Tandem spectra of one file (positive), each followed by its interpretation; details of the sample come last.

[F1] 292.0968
# large (above 50% of base peak)
274.086 [C18H12NO2+], 292.097 [C18H14NO3+ (precursor)]
# medium (15-50%)
275.070 [C18H11O3+]
# small (below 15%)
246.092 [C17H12NO+], 247.076, 256.076, 264.102 [C17H14NO2+], 265.106, 275.090, 276.074
ID: Likely formula C18H13NO3 ([M+H]+, ion C18H14NO3+). RT 357 s.

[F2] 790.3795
# large (above 50% of base peak)
105.070 [C8H9+]
# medium (15-50%)
121.065 [C8H9O+]
# small (below 15%)
106.073, 119.049, 127.039, 129.055 [C6H9O3+], 147.065 [C6H11O4+], 267.123 [C14H19O5+], 387.181 [C22H27O6+], 388.184
ID: Likely formula C22H26O6 ([2M+NH4]+, ion C44H56NO12+). Another ion of the same compound would help confirm this. RT 352 s.

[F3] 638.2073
# large (above 50% of base peak)
502.191, 638.208 [C28H33N5NaO11+ (precursor)]
# medium (15-50%)
434.097
# small (below 15%)
270.085 [C12H13N3NaO3+], 484.181, 503.195, 505.170, 533.165, 551.175, 620.197 [C28H31N5NaO10+]
ID: Composition C28H33N5NaO11+; not identified further. Another ion of the same compound would help confirm this. RT 188 s.

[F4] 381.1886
# large (above 50% of base peak)
381.189 [C18H30NaO7+ (precursor)]
# medium (15-50%)
123.042 [C5H8NaO2+], 193.084 [C9H14NaO3+], 209.079 [C9H14NaO4+], 223.094 [C10H16NaO4+], 341.158
# small (below 15%)
177.089 [C9H14NaO2+], 179.105 [C9H16NaO2+], 251.126 [C12H20NaO4+], 267.120 [C12H20NaO5+]
ID: Likely formula C18H30O7 ([M+Na]+, ion C18H30NaO7+). RT 629 s.

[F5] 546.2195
# large (above 50% of base peak)
410.204 [C18H28N5O6+]
# medium (15-50%)
311.135, 447.151 [C20H23N4O8+], 546.220 [C25H32N5O9+ (precursor)]
# small (below 15%)
251.103, 274.188 [C11H24N5O3+], 276.098 [C13H14N3O4+], 293.125, 411.207, 429.141 [C20H21N4O7+]
ID: Likely formula C25H31N5O9 ([M+H]+, ion C25H32N5O9+). Likely class: Carboxylic acids and derivatives. RT 210 s.
Structure candidates for C25H31N5O9 [M+H]+, most likely first: CC(C)C(NC(=O)C(CCCNC(=N)NC(=O)c1cccc(O)c1O)NC(=O)c1cccc(O)c1O)C(=O)O (in silico) (0.16) | not listed (0.84)

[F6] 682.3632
# large (above 50% of base peak)
581.244 [C31H30FN8O3+], 584.252 [C30H31FN9O3+]
# medium (15-50%)
123.042, 525.180 [C27H22FN8O3+], 527.185 [C26H22FN9O3+•], 528.189 [C26H23FN9O3+], 552.333, 582.246, 583.250, 637.306 [C35H38FN8O3+]
ID: Best formula C37H44FN9O3 as [M+H]+; not identified further. RT 498 s.

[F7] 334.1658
# large (above 50% of base peak)
130.065 [C9H8N+], 144.045 [C9H6NO+]
# medium (15-50%)
157.086 [C8H13O3+], 160.076 [C10H10NO+], 270.149 [C17H20NO2+], 280.134 [C18H18NO2+], 298.144 [C18H20NO3+]
# small (below 15%)
139.076 [C8H11O2+], 242.118 [C15H16NO2+], 316.155 [C18H22NO4+]
ID: Likely formula C18H23NO5 ([M+H]+, ion C18H24NO5+). RT 248 s.

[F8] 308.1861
# large (above 50% of base peak)
166.086 [C9H12NO2+]
# medium (15-50%)
120.081 [C8H10N+]
# small (below 15%)
121.084, 125.096 [C8H13O+], 167.090, 244.170 [C16H22NO+], 263.082, 281.092, 290.175 [C17H24NO3+], 291.179
ID: Likely formula C17H25NO4 ([M+H]+, ion C17H26NO4+). Likely class: Carboxylic acids and derivatives. RT 239 s.
Structure candidates for C17H25NO4 [M+H]+, most likely first: O=C(CCCCCCCO)NC(Cc1ccccc1)C(=O)O (in silico) (0.13) | CCCCCC(O)CC(=O)NC(Cc1ccccc1)C(=O)O (in silico) (0.06) | not listed (0.81)

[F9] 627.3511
# large (above 50% of base peak)
229.155 [C11H21N2O3+], 337.224, 365.219 [C18H29N4O4+], 383.230 [C18H31N4O5+], 484.293 [C26H38N5O4+], 512.287 [C27H38N5O5+], 627.352 [C32H47N6O7+ (precursor)]
# medium (15-50%)
155.082 [C7H11N2O2+], 183.149 [C10H19N2O+], 268.166 [C13H22N3O3+]
ID: Likely formula C32H46N6O7 ([M+H]+, ion C32H47N6O7+). Likely class: Polypeptides. RT 208 s.
Structure candidates for C32H46N6O7 [M+H]+, most likely first: Isoleucine, L-prolyl-phenylalanyl-prolylglycyl-prolyl-, CCC(C)C(NC(=O)C1CCCN1C(=O)CNC(=O)C1CCCN1C(=O)C(Cc1ccccc1)NC(=O)C1CCCN1)C(=O)O (0.12) | CC(C)CC(NC(=O)C1CCCN1C(=O)CNC(=O)C1CCCN1C(=O)C(N)Cc1ccccc1)C(=O)N1CCCC1C(=O)O (in silico) (0.03) | not listed (0.85)

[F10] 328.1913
# large (above 50% of base peak)
328.191 [C20H26NO3+ (precursor)]
# small (below 15%)
116.071 [C5H10NO2+], 123.081 [C8H11O+], 173.084, 184.133 [C10H18NO2+], 214.086 [C13H12NO2+], 282.185 [C19H24NO+], 310.181 [C20H24NO2+], 311.184
ID: Composition C20H26NO3+; not identified further. RT 290 s.

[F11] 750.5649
# large (above 50% of base peak)
595.531 [C37H71O5+]
# medium (15-50%)
596.534
# small (below 15%)
109.101 [C8H13+], 111.117, 158.964, 226.952, 240.968, 341.306 [C21H41O3+], 608.532, 609.540
ID: Tentative composition C40H81NO9P+. RT 645 s.

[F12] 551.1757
# large (above 50% of base peak)
415.159, 452.107, 551.175 [C25H28N4NaO9+ (precursor)]
# medium (15-50%)
316.091 [C13H15N3NaO5+], 434.096
# small (below 15%)
270.085 [C12H13N3NaO3+], 271.069, 406.102, 416.163, 453.110
ID: Composition C25H28N4NaO9+; not identified further. Another ion of the same compound would help confirm this. RT 212 s.

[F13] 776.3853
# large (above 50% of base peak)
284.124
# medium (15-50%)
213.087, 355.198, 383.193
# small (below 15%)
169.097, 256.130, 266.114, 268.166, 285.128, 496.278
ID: No confident match or formula. RT 209 s.

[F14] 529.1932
# large (above 50% of base peak)
231.077 [C12H11N2O3+]
# medium (15-50%)
232.108 [C12H14N3O2+], 276.098 [C13H14N3O4+], 412.114 [C20H18N3O7+]
# small (below 15%)
232.080, 233.092 [C12H13N2O3+], 294.108 [C13H16N3O5+], 384.119 [C19H18N3O6+], 393.177 [C18H25N4O6+], 413.117
ID: Composition C25H29N4O9+; not identified further. Another ion of the same compound would help confirm this. RT 210 s.

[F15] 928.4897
# large (above 50% of base peak)
141.018 [C6H5O4+], 145.050 [C6H9O4+], 191.180 [C14H23+], 423.326 [C29H43O2+]
# medium (15-50%)
115.039 [C5H7O3+], 127.039 [C6H7O3+], 205.195 [C15H25+], 219.138 [C14H19O2+], 233.154 [C15H21O2+], 377.321 [C28H41+]
ID: Likely formula C46H70O18 ([M+NH4]+, ion C46H74NO18+). RT 347 s.

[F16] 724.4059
# large (above 50% of base peak)
337.224, 365.219, 480.282 [C23H38N5O6+]
# medium (15-50%)
183.149 [C10H19N2O+], 724.404 [C37H54N7O8+ (precursor)]
# small (below 15%)
211.144 [C11H19N2O2+], 252.134 [C12H18N3O3+], 366.222, 481.285, 609.340
ID: Likely formula C37H53N7O8 ([M+H]+, ion C37H54N7O8+). Likely class: Polypeptides. RT 216 s.
Structure candidates for C37H53N7O8 [M+H]+, most likely first: CCC(C)C(NC(=O)C1CCCN1C(=O)CNC(=O)C1CCCN1C(=O)C(Cc1ccccc1)NC(=O)C1CCCN1)C(=O)N1CCCC1C(=O)O (in silico) (0.15) | CC(C)CC(NC(=O)C1CCCN1C(=O)CNC(=O)C1CCCN1C(=O)C(Cc1ccccc1)NC(=O)C1CCCN1)C(=O)N1CCCC1C(=O)O (in silico) (0.03) | not listed (0.82)

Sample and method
Organism: Streptomyces sp.
Acquired on: Q Exactive
Extract: methanol
Time: 14 days
Medium: ISP-2 agar
Method: C18 reversed phase, positive mode DDA, Q Exactive
Material: culture extract
Project: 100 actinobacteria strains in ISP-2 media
